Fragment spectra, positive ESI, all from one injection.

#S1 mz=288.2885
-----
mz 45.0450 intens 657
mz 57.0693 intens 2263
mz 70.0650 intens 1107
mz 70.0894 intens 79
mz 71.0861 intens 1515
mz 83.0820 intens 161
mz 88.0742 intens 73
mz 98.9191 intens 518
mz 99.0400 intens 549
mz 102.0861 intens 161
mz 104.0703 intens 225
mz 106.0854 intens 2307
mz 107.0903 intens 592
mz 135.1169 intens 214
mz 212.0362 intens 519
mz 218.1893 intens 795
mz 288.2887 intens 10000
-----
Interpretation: Ion formula C17H38NO2+; adduct and structure open. Estimated probability 0.97. Observed at 8992 s.
Possible structures for C17H34O2 [M+NH4]+ (probability): Methyl hexadecanoate, CCCCCCCCCCCCCCCC(=O)OC 0.30; FA 17:0, CCCCCCCCCCCCCCCCC(=O)O 0.10; other 0.60
Fragment ions: 288.2887 C17H38NO2+ (precursor); 135.1169 C10H15+; 106.0854 C4H12NO2+; 104.0703 C4H10NO2+; 71.0861 C5H11+; 70.0650 C4H8N+; 57.0693 C4H9+

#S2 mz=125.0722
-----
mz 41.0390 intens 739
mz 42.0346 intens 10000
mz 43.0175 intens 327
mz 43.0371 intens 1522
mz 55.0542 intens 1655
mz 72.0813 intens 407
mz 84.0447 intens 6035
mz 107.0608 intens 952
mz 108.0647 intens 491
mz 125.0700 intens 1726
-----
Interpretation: Ion formula C6H9N2O+; adduct and structure open. Estimated probability 0.91. Observed at 8984 s.
Fragment ions: 125.0700 C6H9N2O+ (precursor); 107.0608 C6H7N2+; 84.0447 C4H6NO+; 55.0542 C4H7+; 42.0346 C2H4N+; 41.0390 C3H5+

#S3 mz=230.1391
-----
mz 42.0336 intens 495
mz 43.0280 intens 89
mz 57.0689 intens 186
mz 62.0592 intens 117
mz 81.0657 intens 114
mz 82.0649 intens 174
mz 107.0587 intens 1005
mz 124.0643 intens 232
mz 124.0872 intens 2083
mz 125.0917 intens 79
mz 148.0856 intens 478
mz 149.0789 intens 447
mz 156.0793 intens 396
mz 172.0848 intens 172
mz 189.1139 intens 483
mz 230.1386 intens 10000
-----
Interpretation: Ion formula C12H16N5+; adduct and structure open. Estimated probability 0.94. Observed at 8938 s.
Fragment ions: 230.1386 C12H16N5+ (precursor); 189.1139 C10H13N4+; 148.0856 C8H10N3+; 124.0872 C6H10N3+; 82.0649 C5H8N+; 57.0689 C4H9+; 42.0336 C2H4N+

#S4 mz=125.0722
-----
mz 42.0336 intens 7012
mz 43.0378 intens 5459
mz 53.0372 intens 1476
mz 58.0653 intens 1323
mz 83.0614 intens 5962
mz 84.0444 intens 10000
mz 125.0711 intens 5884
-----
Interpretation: Ion formula C6H9N2O+; adduct and structure open. Estimated probability 0.91. Observed at 8970 s.
Fragment ions: 125.0711 C6H9N2O+ (precursor); 84.0444 C4H6NO+; 83.0614 C4H7N2+; 58.0653 C3H8N+; 42.0336 C2H4N+

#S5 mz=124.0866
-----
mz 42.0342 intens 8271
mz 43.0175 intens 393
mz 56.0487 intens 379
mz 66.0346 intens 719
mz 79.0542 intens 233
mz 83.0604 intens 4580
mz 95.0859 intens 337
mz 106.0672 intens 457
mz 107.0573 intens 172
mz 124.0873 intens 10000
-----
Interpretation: Ion formula C6H10N3+; adduct and structure open. Estimated probability 1.00. Observed at 8960 s.
Fragment ions: 124.0873 C6H10N3+ (precursor); 83.0604 C4H7N2+; 66.0346 C4H4N+; 56.0487 C3H6N+; 42.0342 C2H4N+

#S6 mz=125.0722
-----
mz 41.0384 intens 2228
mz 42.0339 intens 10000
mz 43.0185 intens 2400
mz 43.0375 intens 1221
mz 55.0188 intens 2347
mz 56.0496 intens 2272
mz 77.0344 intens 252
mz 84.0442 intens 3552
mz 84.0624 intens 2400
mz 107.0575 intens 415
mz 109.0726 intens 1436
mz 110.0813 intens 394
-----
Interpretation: Ion formula C6H9N2O+; adduct and structure open. Estimated probability 0.91. Observed at 8997 s.
Fragment ions: 84.0442 C4H6NO+; 56.0496 C3H6N+; 55.0188 C3H3O+; 43.0185 C2H3O+; 42.0339 C2H4N+; 41.0384 C3H5+

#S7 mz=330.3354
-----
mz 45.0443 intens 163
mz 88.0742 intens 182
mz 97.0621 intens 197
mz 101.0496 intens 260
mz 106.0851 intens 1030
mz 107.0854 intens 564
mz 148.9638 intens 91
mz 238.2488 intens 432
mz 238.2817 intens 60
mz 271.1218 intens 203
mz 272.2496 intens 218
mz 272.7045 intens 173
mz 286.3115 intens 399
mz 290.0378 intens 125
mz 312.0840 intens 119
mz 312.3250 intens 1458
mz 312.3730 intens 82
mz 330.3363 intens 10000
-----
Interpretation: Ion formula C20H44NO2+; adduct and structure open. Estimated probability 0.95. Observed at 8945 s.
Possible structures (probability): eicosanoate, CCCCCCCCCCCCCCCCCCCC(=O)O as [M+NH4]+ 0.28; 2-[hexadecyl(2-hydroxyethyl)amino]ethanol, CCCCCCCCCCCCCCCCN(CCO)CCO as [M+H]+ 0.04; other 0.68
Fragment ions: 330.3363 C20H44NO2+ (precursor); 312.3250 C20H42NO+; 286.3115 C18H40NO+; 107.0854 C8H11+; 106.0851 C4H12NO2+

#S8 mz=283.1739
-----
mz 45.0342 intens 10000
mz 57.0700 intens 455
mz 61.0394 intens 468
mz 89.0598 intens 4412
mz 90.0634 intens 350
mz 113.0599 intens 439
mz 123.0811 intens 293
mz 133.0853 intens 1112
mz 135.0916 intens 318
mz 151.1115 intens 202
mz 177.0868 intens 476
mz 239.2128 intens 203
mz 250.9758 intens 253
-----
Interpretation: C12H26O7, seen as [M+H]+; assigned to Hexaethylene glycol, OCCOCCOCCOCCOCCOCCO. Class: Organooxygen compounds. Estimated probability 0.95. Observed at 8915 s.
Possible structures for C12H26O7 [M+H]+ (probability): Hexaethylene glycol, OCCOCCOCCOCCOCCOCCO 0.95; other 0.05
Fragment ions: 133.0853 C6H13O3+; 113.0599 C6H9O2+; 89.0598 C4H9O2+; 57.0700 C4H9+; 45.0342 C2H5O+

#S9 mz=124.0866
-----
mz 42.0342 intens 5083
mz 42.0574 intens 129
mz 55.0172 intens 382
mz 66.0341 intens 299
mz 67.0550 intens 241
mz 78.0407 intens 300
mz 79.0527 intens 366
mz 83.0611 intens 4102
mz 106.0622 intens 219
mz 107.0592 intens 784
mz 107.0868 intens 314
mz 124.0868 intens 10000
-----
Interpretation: Ion formula C6H10N3+; adduct and structure open. Estimated probability 1.00. Observed at 8928 s.
Fragment ions: 124.0868 C6H10N3+ (precursor); 107.0592 C6H7N2+; 83.0611 C4H7N2+; 67.0550 C5H7+; 66.0341 C4H4N+; 42.0342 C2H4N+

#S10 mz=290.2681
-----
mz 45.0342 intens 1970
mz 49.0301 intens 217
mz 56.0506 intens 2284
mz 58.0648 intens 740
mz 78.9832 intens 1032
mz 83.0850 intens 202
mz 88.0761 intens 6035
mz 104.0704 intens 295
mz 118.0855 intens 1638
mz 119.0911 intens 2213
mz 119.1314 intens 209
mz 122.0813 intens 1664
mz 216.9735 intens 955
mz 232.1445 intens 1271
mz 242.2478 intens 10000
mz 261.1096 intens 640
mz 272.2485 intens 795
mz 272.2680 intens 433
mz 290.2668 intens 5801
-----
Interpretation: Ion formula C16H36NO3+; adduct and structure open. Estimated probability 0.99. Observed at 8959 s.
Possible structures for C16H35NO3 [M+H]+ (probability): N,N-bis(2-hydroxyethyl)dodecan-1-amine oxide, CCCCCCCCCCCC[N+]([O-])(CCO)CCO 0.52; other 0.48
Fragment ions: 290.2668 C16H36NO3+ (precursor); 242.2478 C15H32NO+; 122.0813 C4H12NO3+; 118.0855 C5H12NO2+; 88.0761 C4H10NO+; 58.0648 C3H8N+; 56.0506 C3H6N+; 45.0342 C2H5O+

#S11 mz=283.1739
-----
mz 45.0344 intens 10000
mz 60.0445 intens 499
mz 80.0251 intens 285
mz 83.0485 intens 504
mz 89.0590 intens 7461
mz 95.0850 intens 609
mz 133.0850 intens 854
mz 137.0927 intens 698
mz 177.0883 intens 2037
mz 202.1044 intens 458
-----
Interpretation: C12H26O7, seen as [M+H]+; assigned to Hexaethylene glycol, OCCOCCOCCOCCOCCOCCO. Class: Organooxygen compounds. Estimated probability 0.95. Observed at 8948 s.
Possible structures for C12H26O7 [M+H]+ (probability): Hexaethylene glycol, OCCOCCOCCOCCOCCOCCO 0.95; other 0.05
Fragment ions: 133.0850 C6H13O3+; 95.0850 C7H11+; 89.0590 C4H9O2+; 83.0485 C5H7O+; 45.0344 C2H5O+

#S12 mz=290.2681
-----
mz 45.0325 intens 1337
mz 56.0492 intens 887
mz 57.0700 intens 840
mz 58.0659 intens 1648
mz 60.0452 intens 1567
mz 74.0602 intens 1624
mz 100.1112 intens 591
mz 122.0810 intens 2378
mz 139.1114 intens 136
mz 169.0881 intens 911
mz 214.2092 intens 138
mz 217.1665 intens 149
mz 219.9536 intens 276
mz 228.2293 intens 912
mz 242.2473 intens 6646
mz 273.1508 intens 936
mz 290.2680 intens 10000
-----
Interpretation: Ion formula C16H36NO3+; adduct and structure open. Class: Organonitrogen compounds. Estimated probability 0.92. Observed at 8923 s.
Possible structures for C16H36NO3 [M]+ (probability): dodecyl-hydroxy-bis(2-hydroxyethyl)azanium, CCCCCCCCCCCC[N+](O)(CCO)CCO 0.30; other 0.70
Fragment ions: 290.2680 C16H36NO3+ (precursor); 242.2473 C15H32NO+; 122.0810 C4H12NO3+; 100.1112 C6H14N+; 74.0602 C3H8NO+; 60.0452 C2H6NO+; 58.0659 C3H8N+; 57.0700 C4H9+; 56.0492 C3H6N+; 45.0325 C2H5O+

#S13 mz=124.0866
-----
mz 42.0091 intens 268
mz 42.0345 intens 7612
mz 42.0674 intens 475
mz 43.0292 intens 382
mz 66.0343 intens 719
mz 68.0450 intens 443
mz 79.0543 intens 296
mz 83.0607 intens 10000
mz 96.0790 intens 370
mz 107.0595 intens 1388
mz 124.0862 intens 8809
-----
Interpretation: Ion formula C6H10N3+; adduct and structure open. Estimated probability 1.00. Observed at 8962 s.
Fragment ions: 124.0862 C6H10N3+ (precursor); 107.0595 C6H7N2+; 83.0607 C4H7N2+; 66.0343 C4H4N+; 42.0345 C2H4N+

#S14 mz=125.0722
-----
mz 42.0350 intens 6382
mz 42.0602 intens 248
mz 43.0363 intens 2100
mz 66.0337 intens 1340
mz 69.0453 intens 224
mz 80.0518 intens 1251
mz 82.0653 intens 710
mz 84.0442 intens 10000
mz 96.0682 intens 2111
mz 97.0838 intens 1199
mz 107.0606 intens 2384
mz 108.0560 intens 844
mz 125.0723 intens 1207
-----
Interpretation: Ion formula C6H9N2O+; adduct and structure open. Estimated probability 0.92. Observed at 8944 s.
Fragment ions: 125.0723 C6H9N2O+ (precursor); 107.0606 C6H7N2+; 84.0442 C4H6NO+; 82.0653 C5H8N+; 66.0337 C4H4N+; 42.0350 C2H4N+

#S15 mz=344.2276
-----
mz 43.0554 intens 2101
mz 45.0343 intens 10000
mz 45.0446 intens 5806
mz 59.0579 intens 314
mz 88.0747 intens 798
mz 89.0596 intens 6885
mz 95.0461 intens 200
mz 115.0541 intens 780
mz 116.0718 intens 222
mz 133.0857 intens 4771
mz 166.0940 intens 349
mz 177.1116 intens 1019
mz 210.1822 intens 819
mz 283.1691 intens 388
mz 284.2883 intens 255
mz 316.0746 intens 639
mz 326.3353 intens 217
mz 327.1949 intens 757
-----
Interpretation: C14H30O8, seen as [M+NH4]+; assigned to heptaethylene glycol, OCCOCCOCCOCCOCCOCCOCCO. Estimated probability 0.95. Observed at 8959 s.
Possible structures for C14H30O8 [M+NH4]+ (probability): heptaethylene glycol, OCCOCCOCCOCCOCCOCCOCCO 0.95; other 0.05
Fragment ions: 177.1116 C8H17O4+; 133.0857 C6H13O3+; 115.0541 C9H7+; 89.0596 C4H9O2+; 45.0343 C2H5O+; 43.0554 C3H7+

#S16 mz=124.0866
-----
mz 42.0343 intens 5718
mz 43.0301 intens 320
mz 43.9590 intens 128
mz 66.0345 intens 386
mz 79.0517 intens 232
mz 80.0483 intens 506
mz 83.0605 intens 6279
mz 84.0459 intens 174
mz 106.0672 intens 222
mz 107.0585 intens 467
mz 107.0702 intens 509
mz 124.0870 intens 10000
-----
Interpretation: Ion formula C6H10N3+; adduct and structure open. Estimated probability 1.00. Observed at 8992 s.
Fragment ions: 124.0870 C6H10N3+ (precursor); 83.0605 C4H7N2+; 80.0483 C5H6N+; 66.0345 C4H4N+; 42.0343 C2H4N+

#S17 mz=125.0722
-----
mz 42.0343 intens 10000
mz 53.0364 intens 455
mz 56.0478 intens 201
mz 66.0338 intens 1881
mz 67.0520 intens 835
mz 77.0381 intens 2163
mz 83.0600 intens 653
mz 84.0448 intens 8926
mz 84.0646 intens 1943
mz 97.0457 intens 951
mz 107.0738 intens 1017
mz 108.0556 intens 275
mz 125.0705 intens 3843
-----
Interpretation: Ion formula C6H9N2O+; adduct and structure open. Estimated probability 0.92. Observed at 8942 s.
Fragment ions: 125.0705 C6H9N2O+ (precursor); 84.0448 C4H6NO+; 83.0600 C4H7N2+; 66.0338 C4H4N+; 42.0343 C2H4N+

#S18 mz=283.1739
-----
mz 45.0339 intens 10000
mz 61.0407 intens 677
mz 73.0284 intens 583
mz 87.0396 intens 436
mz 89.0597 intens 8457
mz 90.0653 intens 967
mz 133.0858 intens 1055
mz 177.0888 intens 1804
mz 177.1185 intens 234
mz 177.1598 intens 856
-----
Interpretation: C12H26O7, seen as [M+H]+; assigned to Hexaethylene glycol, OCCOCCOCCOCCOCCOCCO. Estimated probability 0.95. Observed at 8979 s.
Possible structures for C12H26O7 [M+H]+ (probability): Hexaethylene glycol, OCCOCCOCCOCCOCCOCCO 0.95; other 0.05
Fragment ions: 133.0858 C6H13O3+; 89.0597 C4H9O2+; 73.0284 C3H5O2+; 45.0339 C2H5O+

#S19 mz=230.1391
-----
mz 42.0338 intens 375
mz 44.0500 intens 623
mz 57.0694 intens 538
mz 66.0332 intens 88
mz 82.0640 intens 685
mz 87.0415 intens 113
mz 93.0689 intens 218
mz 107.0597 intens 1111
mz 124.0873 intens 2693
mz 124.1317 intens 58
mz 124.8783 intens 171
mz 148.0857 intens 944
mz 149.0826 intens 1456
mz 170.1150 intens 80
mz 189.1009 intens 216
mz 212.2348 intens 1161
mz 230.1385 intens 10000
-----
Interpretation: Ion formula C12H16N5+; adduct and structure open. Class: Diazines. Estimated probability 0.94. Observed at 8971 s.
Fragment ions: 230.1385 C12H16N5+ (precursor); 149.0826 C7H9N4+; 148.0857 C8H10N3+; 124.0873 C6H10N3+; 107.0597 C6H7N2+; 93.0689 C7H9+; 82.0640 C5H8N+; 57.0694 C4H9+; 44.0500 C2H6N+; 42.0338 C2H4N+

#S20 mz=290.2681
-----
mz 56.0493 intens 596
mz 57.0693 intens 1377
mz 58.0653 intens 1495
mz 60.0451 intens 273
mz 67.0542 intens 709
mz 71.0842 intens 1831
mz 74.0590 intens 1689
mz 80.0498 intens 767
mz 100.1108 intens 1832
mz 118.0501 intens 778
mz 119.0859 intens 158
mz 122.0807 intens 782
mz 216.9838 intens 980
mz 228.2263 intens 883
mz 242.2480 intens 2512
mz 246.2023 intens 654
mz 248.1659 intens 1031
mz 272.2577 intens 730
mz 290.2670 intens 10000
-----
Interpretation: Ion formula C16H36NO3+; adduct and structure open. Class: Organonitrogen compounds. Estimated probability 0.94. Observed at 8921 s.
Possible structures for C16H35NO3 [M+H]+ (probability): N,N-bis(2-hydroxyethyl)dodecan-1-amine oxide, CCCCCCCCCCCC[N+]([O-])(CCO)CCO 0.30; other 0.70
Fragment ions: 290.2670 C16H36NO3+ (precursor); 272.2577 C16H34NO2+; 242.2480 C15H32NO+; 122.0807 C4H12NO3+; 119.0859 C9H11+; 100.1108 C6H14N+; 80.0498 C5H6N+; 74.0590 C3H8NO+; 71.0842 C5H11+; 67.0542 C5H7+; 60.0451 C2H6NO+; 58.0653 C3H8N+; 57.0693 C4H9+; 56.0493 C3H6N+

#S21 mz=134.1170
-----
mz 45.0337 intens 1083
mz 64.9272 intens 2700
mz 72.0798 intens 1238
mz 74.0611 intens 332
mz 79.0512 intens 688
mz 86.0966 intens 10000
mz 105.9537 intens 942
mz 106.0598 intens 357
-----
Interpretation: Likely formula C6H15NO2 ([M+H]+, ion C6H16NO2+). Estimated probability 0.91. Observed at 8977 s.
Fragment ions: 86.0966 C5H12N+; 72.0798 C4H10N+; 45.0337 C2H5O+

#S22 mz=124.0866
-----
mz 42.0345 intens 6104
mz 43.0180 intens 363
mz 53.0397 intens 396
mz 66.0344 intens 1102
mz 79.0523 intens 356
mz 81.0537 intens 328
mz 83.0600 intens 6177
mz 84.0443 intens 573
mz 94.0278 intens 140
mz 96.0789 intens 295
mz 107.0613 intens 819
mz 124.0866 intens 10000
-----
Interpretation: Ion formula C6H10N3+; adduct and structure open. Estimated probability 1.00. Observed at 8994 s.
Fragment ions: 124.0866 C6H10N3+ (precursor); 107.0613 C6H7N2+; 83.0600 C4H7N2+; 66.0344 C4H4N+; 53.0397 C4H5+; 42.0345 C2H4N+

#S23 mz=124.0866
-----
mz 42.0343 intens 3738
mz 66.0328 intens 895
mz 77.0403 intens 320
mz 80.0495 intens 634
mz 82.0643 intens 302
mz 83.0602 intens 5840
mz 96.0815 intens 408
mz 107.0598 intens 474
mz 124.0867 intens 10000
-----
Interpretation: Ion formula C6H10N3+; adduct and structure open. Estimated probability 1.00. Observed at 8929 s.
Fragment ions: 124.0867 C6H10N3+ (precursor); 107.0598 C6H7N2+; 83.0602 C4H7N2+; 82.0643 C5H8N+; 80.0495 C5H6N+; 66.0328 C4H4N+; 42.0343 C2H4N+

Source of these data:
Source: Homo sapiens
Instrument: 6545 Q-TOF LC/MS
Project: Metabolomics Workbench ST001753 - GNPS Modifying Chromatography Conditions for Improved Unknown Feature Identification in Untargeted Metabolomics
